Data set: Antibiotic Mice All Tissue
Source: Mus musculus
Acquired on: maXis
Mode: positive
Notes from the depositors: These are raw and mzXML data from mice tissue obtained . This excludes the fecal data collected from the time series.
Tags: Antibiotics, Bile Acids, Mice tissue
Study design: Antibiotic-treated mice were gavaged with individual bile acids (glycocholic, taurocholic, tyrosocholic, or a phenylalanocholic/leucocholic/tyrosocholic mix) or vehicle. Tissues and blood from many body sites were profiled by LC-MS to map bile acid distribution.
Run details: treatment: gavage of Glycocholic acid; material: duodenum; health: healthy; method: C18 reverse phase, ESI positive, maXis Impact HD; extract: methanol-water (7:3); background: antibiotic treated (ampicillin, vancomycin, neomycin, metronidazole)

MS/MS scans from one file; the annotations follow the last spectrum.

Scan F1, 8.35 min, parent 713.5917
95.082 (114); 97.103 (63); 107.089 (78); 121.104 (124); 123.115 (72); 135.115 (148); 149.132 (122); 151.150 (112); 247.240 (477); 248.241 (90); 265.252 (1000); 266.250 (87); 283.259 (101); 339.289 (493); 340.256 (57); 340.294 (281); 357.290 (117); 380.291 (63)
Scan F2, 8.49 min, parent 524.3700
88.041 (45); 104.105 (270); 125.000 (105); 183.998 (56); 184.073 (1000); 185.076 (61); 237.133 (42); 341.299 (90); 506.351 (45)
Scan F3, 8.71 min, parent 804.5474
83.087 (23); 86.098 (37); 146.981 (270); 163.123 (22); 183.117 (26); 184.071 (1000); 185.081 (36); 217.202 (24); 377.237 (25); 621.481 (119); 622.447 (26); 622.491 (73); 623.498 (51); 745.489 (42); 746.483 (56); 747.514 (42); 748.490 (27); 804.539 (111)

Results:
F1 (713.5917): Composition C42H81O8+; not identified further. Class: Glycerolipids.
Assigned peaks: 135.115: C10H15+ | 149.132: C11H17+ | 265.252: C18H33O+ | 339.289: C21H39O3+
F2 (524.3700): Lipid LPC 18:0 (C26H54NO7P, [M+H]+), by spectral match.
Assigned peaks: 125.000: C2H6O4P+ | 184.073: C5H15NO4P+
F3 (804.5474): Composition C46H79NO8P+; not identified further. Class: Glycerophospholipids.
Assigned peaks: 184.071: C9H12O4+• | 621.481: C34H70O7P+ loss of C12H9NO | 622.491: C37H69NO4P+ loss of C9H10O4
